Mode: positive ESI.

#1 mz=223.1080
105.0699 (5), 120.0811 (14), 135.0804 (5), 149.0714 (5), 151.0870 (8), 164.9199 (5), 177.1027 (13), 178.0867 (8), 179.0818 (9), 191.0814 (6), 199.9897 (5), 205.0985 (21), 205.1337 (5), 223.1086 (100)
The ion is C11H15N2O3+. Estimated probability 1.00. Observed at 71 s.
Assigned peaks: 223.1086: C11H15N2O3+ precursor | 205.0985: C11H13N2O2+ | 191.0814: C10H11N2O2+ | 179.0818: C9H11N2O2+ | 178.0867: C10H12NO2+ | 177.1027: C10H13N2O+ | 151.0870: C8H11N2O+ | 149.0714: C8H9N2O+ | 135.0804: C9H11O+ | 120.0811: C8H10N+ | 105.0699: C8H9+

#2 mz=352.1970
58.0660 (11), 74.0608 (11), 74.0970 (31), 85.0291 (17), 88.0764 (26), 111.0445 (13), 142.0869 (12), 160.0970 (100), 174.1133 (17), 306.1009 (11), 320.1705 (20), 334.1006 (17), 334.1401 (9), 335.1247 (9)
Ion C15H30NO8+, likely [M+H]+ of C15H29NO8; structure open. Class: Organooxygen compounds. Estimated probability 0.93. Observed at 79 s.
Assigned peaks: 320.1705: C14H26NO7+ | 174.1133: C8H16NO3+ | 160.0970: C7H14NO3+ | 142.0869: C7H12NO2+ | 111.0445: C6H7O2+ | 88.0764: C4H10NO+ | 85.0291: C4H5O2+ | 74.0970: C4H12N+ | 74.0608: C3H8NO+ | 58.0660: C3H8N+

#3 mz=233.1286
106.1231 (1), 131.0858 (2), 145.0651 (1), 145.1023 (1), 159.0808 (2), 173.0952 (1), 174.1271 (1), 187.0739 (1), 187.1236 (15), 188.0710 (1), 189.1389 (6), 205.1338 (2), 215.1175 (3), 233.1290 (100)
The ion is C13H17N2O2+. Estimated probability 1.00. Observed at 86 s.
Assigned peaks: 233.1290: C13H17N2O2+ precursor | 205.1338: C12H17N2O+ | 189.1389: C12H17N2+ | 188.0710: C11H10NO2+ | 187.1236: C12H15N2+ | 159.0808: C11H11O+ | 145.1023: C11H13+ | 145.0651: C10H9O+ | 131.0858: C10H11+

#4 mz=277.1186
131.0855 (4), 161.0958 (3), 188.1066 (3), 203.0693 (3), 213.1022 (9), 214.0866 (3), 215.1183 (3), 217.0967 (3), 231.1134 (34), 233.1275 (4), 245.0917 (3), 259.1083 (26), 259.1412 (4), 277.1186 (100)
The ion is C14H17N2O4+. Estimated probability 1.00. Observed at 86 s.
Assigned peaks: 277.1186: C14H17N2O4+ precursor | 259.1083: C14H15N2O3+ | 231.1134: C13H15N2O2+ | 215.1183: C13H15N2O+ | 214.0866: C13H12NO2+ | 213.1022: C13H13N2O+ | 161.0958: C11H13O+ | 131.0855: C10H11+

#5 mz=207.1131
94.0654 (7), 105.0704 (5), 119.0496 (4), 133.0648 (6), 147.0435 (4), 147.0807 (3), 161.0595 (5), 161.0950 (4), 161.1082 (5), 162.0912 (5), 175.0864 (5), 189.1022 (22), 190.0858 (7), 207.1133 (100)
The ion is C11H15N2O2+. Estimated probability 0.98. Observed at 92 s.
Assigned peaks: 207.1133: C11H15N2O2+ precursor | 189.1022: C11H13N2O+ | 175.0864: C10H11N2O+ | 162.0912: C10H12NO+ | 161.1082: C10H13N2+ | 161.0595: C10H9O2+ | 147.0807: C10H11O+ | 133.0648: C9H9O+ | 119.0496: C8H7O+ | 105.0704: C8H9+ | 94.0654: C6H8N+

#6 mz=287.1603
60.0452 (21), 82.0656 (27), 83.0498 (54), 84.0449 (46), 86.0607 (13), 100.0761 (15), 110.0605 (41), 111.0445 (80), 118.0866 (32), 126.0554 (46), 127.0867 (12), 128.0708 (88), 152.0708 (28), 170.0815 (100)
The ion is C13H23N2O5+. Estimated probability 0.98. Observed at 94 s.
Assigned peaks: 170.0815: C8H12NO3+ | 152.0708: C8H10NO2+ | 128.0708: C6H10NO2+ | 127.0867: C6H11N2O+ | 126.0554: C6H8NO2+ | 118.0866: C5H12NO2+ | 111.0445: C6H7O2+ | 110.0605: C6H8NO+ | 100.0761: C5H10NO+ | 86.0607: C4H8NO+ | 84.0449: C4H6NO+ | 83.0498: C5H7O+ | 82.0656: C5H8N+ | 60.0452: C2H6NO+

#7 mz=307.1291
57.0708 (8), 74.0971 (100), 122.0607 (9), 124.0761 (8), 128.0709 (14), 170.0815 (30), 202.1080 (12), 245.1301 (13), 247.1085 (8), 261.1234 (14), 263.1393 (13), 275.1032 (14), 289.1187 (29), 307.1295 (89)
Ion formula probably C15H19N2O5+. Estimated probability 0.80. Observed at 99 s.
Assigned peaks: 307.1295: C15H19N2O5+ precursor | 289.1187: C15H17N2O4+ | 275.1032: C14H15N2O4+ | 263.1393: C14H19N2O3+ | 261.1234: C14H17N2O3+ | 247.1085: C13H15N2O3+ | 245.1301: C14H17N2O2+ | 202.1080: C9H16NO4+ | 170.0815: C8H12NO3+ | 128.0709: C6H10NO2+ | 124.0761: C7H10NO+ | 122.0607: C7H8NO+ | 74.0971: C4H12N+ | 57.0708: C4H9+

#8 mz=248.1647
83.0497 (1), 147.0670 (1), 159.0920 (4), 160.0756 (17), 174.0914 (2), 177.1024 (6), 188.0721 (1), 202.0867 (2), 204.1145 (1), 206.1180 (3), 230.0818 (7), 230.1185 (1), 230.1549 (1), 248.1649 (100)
The ion is C15H22NO2+. Estimated probability 0.96. Observed at 101 s.
Structure candidates for C15H21NO2 [M+H]+, most likely first: Ketobemidone, CCC(=O)C1(c2cccc(O)c2)CCN(C)CC1, p=0.18 | Naxagolide, CCCN1CCOC2c3cc(O)ccc3CCC21, p=0.03 | something else, p=0.79
Assigned peaks: 248.1649: C15H22NO2+ precursor | 230.1549: C15H20NO+ | 206.1180: C12H16NO2+ | 174.0914: C11H12NO+ | 160.0756: C10H10NO+ | 83.0497: C5H7O+

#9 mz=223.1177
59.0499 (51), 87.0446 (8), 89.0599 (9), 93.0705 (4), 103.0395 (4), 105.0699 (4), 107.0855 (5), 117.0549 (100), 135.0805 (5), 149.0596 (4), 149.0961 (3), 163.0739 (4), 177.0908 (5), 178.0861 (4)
Ion C9H19O6+, likely [M+H]+ of C9H18O6; structure open. Estimated probability 0.93. Observed at 127 s.
Structure candidates for C9H18O6 [M+H]+, most likely first: methyl 2-[2-[2-(2-hydroxyethoxy)ethoxy]ethoxy]acetate, COC(=O)COCCOCCOCCO, p=0.22 | 2-[2-(2-hydroxyethoxy)ethoxy]ethyl 2-methoxyacetate, COCC(=O)OCCOCCOCCO, p=0.12 | something else, p=0.66
Assigned peaks: 117.0549: C5H9O3+ | 107.0855: C8H11+ | 105.0699: C8H9+ | 89.0599: C4H9O2+ | 87.0446: C4H7O2+ | 59.0499: C3H7O+

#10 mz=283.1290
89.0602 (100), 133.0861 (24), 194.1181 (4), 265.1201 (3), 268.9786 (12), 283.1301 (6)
The ion is C13H19N2O5+. Estimated probability 0.99. Observed at 128 s.
Assigned peaks: 283.1301: C13H19N2O5+ precursor | 194.1181: C11H16NO2+ | 133.0861: C6H13O3+ | 89.0602: C4H9O2+

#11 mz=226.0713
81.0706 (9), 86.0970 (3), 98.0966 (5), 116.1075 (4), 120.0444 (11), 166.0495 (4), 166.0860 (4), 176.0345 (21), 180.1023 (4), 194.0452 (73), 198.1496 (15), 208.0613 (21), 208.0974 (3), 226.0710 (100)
Ion C10H12NO5+, likely [M+H]+ of C10H11NO5; structure open. Estimated probability 0.93. Observed at 138 s.
Assigned peaks: 226.0710: C10H12NO5+ precursor | 208.0613: C10H10NO4+ | 194.0452: C9H8NO4+ | 176.0345: C9H6NO3+ | 166.0495: C8H8NO3+ | 120.0444: C7H6NO+ | 81.0706: C6H9+

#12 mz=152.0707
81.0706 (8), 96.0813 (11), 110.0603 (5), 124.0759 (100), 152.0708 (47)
The ion is C8H10NO2+. Estimated probability 1.00. Observed at 176 s.
Assigned peaks: 152.0708: C8H10NO2+ precursor | 124.0759: C7H10NO+ | 110.0603: C6H8NO+ | 96.0813: C6H10N+ | 81.0706: C6H9+

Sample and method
Source given for the study: environmental samples
Mass spectrometer: Q Exactive HF
Preparation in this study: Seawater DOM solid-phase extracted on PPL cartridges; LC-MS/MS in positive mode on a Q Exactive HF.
Run details: method: LC-MS/MS positive mode, Q Exactive HF; setting: ocean cast 67; material: seawater dissolved organic matter; extract: PPL solid-phase extraction
Title: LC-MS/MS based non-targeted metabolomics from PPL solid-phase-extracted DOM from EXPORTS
